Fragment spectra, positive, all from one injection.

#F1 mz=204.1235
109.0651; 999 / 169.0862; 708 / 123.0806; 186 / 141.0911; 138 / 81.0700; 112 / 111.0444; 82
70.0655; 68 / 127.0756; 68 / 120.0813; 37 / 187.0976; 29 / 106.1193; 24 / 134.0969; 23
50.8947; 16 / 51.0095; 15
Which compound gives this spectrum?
Composition C9H18NO4+; not identified further. Likely class: Lactones. It comes off at 2.0 min.
Assigned peaks: 81.0700: C6H9+ | 109.0651: C7H9O+ loss of C2H9NO3 | 111.0444: C6H7O2+ loss of C3H11NO2 | 123.0806: C8H11O+ loss of CH7NO3 | 127.0756: C7H11O2+ loss of C2H7NO2 | 141.0911: C8H13O2+ loss of CH5NO2 | 169.0862: C9H13O3+ loss of H2O + NH3

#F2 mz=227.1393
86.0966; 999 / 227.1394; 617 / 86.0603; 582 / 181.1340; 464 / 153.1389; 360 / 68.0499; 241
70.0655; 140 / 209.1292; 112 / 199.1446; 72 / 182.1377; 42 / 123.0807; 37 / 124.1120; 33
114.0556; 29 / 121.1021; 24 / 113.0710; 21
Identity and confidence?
Ion C11H19N2O3+, likely [M+H]+ of C11H18N2O3; structure open. Likely class: Carboxylic acids and derivatives. It comes off at 2.0 min.
Ranked candidates for C11H18N2O3 [M+H]+: CC(C)CC1NC(=O)C2C(O)CCN2C1=O, p=0.27 | cyclo(L-Leu-L-4-Hyp), CC(C)CC1NC(=O)C2CC(O)CN2C1=O, p=0.12 | cyclo(2-Hydroxy-Pro-Leu), CC(C)CC1NC(=O)C2(O)CCCN2C1=O, p=0.09 | CCC(C)C1NC(=O)C2C(O)CCN2C1=O, p=0.06 | CC(C)CC1N=C(O)C2CCC(O)N2C1=O, p=0.06 | something else, p=0.40
Assigned peaks: 68.0499: C4H6N+ | 70.0655: C4H8N+ | 86.0603: C4H8NO+ | 86.0966: C5H12N+ | 153.1389: C9H17N2+ loss of C2H2O3 | 181.1340: C10H17N2O+ loss of CH2O2 | 199.1446: C10H19N2O2+ loss of CO | 209.1292: C11H17N2O2+ loss of H2O | 227.1394: C11H19N2O3+ (precursor)

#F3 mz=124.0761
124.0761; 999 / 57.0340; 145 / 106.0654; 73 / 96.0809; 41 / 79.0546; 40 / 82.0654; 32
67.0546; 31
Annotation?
Composition C7H10NO+; not identified further. It comes off at 2.0 min.
Ranked candidates for C7H9NO [M+H]+: 2-Propionylpyrrole, CCC(=O)c1ccc[nH]1, p=0.20 | O=C1CCC2=C1NCC2 (in silico), p=0.04 | something else, p=0.76
Assigned peaks: 57.0340: C3H5O+ loss of C4H5N | 67.0546: C5H7+ loss of C2H3NO | 79.0546: C6H7+ loss of CH3NO | 82.0654: C5H8N+ loss of C2H2O | 96.0809: C6H10N+ loss of CO | 106.0654: C7H8N+ loss of H2O | 124.0761: C7H10NO+ (precursor)

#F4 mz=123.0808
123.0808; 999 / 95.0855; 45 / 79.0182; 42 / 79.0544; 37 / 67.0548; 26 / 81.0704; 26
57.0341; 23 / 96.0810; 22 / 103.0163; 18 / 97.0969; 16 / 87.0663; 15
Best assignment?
Composition C8H11O+; not identified further. It comes off at 2.1 min.
Assigned peaks: 57.0341: C3H5O+ loss of C5H6 | 67.0548: C5H7+ loss of C3H4O | 79.0182: C5H3O+ loss of C3H8 | 79.0544: C6H7+ loss of C2H4O | 81.0704: C6H9+ loss of C2H2O | 95.0855: C7H11+ loss of CO | 123.0808: C8H11O+ (precursor)

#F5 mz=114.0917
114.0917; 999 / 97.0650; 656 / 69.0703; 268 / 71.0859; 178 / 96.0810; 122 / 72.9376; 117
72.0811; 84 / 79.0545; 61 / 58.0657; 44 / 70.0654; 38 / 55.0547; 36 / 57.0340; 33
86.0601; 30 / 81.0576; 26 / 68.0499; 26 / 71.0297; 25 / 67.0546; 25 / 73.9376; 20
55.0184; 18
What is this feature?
Composition C6H12NO+; not identified further. It comes off at 2.1 min.
Assigned peaks: 55.0547: C4H7+ loss of C2H5NO | 57.0340: C3H5O+ loss of C3H7N | 58.0657: C3H8N+ loss of C3H4O | 69.0703: C5H9+ loss of CH3NO | 70.0654: C4H8N+ loss of C2H4O | 71.0859: C5H11+ loss of HNCO | 72.0811: C4H10N+ loss of C2H2O | 79.0545: C6H7+ loss of H2O + NH3 | 86.0601: C4H8NO+ loss of C2H4 | 96.0810: C6H10N+ loss of H2O | 97.0650: C6H9O+ loss of NH3 | 114.0917: C6H12NO+ (precursor)

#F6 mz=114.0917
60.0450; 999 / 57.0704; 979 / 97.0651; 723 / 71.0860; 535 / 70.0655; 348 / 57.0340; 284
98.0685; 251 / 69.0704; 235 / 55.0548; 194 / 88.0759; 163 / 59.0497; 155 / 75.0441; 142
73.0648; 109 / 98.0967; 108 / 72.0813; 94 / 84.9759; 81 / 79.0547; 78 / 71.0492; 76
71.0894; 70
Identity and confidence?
Composition C6H12NO+; not identified further. It comes off at 2.1 min.
Assigned peaks: 55.0548: C4H7+ loss of C2H5NO | 57.0340: C3H5O+ loss of C3H7N | 57.0704: C4H9+ loss of C2H3NO | 59.0497: C3H7O+ loss of C3H5N | 60.0450: C2H6NO+ loss of C4H6 | 69.0704: C5H9+ loss of CH3NO | 70.0655: C4H8N+ loss of C2H4O | 71.0492: C4H7O+ loss of C2H5N | 71.0860: C5H11+ loss of HNCO | 72.0813: C4H10N+ loss of C2H2O | 73.0648: C4H9O+ loss of C2H3N | 79.0547: C6H7+ loss of H2O + NH3 | 88.0759: C4H10NO+ loss of C2H2 | 97.0651: C6H9O+ loss of NH3

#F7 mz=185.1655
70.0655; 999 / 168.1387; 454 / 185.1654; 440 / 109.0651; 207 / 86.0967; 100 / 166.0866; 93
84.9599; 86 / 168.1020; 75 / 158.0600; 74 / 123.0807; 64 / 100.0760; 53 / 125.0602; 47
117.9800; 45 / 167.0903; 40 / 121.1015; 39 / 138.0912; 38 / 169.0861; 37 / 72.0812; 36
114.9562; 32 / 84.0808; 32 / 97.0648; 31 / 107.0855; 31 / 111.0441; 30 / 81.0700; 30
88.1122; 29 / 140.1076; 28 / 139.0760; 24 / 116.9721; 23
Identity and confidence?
Composition C10H21N2O+; not identified further. It comes off at 2.1 min.
Assigned peaks: 70.0655: C4H8N+ | 86.0967: C5H12N+ loss of C5H9NO | 100.0760: C5H10NO+ loss of C5H11N | 168.1387: C10H18NO+ loss of NH3 | 185.1654: C10H21N2O+ (precursor)

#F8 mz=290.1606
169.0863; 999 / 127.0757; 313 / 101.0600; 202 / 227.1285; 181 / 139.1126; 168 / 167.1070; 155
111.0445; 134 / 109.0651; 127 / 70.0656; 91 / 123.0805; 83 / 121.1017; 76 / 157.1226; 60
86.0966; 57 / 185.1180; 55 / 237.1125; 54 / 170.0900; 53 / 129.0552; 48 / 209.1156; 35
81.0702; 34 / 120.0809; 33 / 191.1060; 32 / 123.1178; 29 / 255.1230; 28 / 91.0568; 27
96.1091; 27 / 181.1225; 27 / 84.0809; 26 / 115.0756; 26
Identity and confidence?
Ion C13H24NO6+, likely [M+NH4]+ of C13H20O6; structure open. It comes off at 2.1 min.
Ranked candidates for C13H20O6 [M+NH4]+: 6,8-dioxotridecanedioic acid, O=C(O)CCCCC(=O)CC(=O)CCCCC(=O)O, p=0.05 | CCC1CC(=O)OC(C)CC(=O)OC(C)CC(=O)O1, p=0.03 | CC(C)(CC(=O)CC(=O)CC(C)(C)C(=O)O)C(=O)O (in silico), p=0.03 | something else, p=0.89
Assigned peaks: 101.0600: C5H9O2+ | 109.0651: C7H9O+ | 111.0445: C6H7O2+ | 121.1017: C9H13+ | 123.0805: C8H11O+ | 127.0757: C7H11O2+ | 129.0552: C6H9O3+ | 139.1126: C9H15O+ | 157.1226: C9H17O2+ | 167.1070: C10H15O2+ | 169.0863: C9H13O3+ | 185.1180: C10H17O3+ | 227.1285: C12H19O4+ loss of CH5NO2 | 237.1125: C13H17O4+ loss of 2 H2O + NH3

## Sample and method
Source: Homo sapiens
Mass spectrometer: Q Exactive
Preparation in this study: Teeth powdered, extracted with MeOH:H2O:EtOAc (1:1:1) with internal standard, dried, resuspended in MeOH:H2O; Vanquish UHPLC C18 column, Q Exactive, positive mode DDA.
Material: tooth crown (enamel and dentin)
Method: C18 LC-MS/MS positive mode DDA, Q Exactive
Treatment: hydrogen peroxide bleaching
Project: phase 3 300 human teeth samples
MassIVE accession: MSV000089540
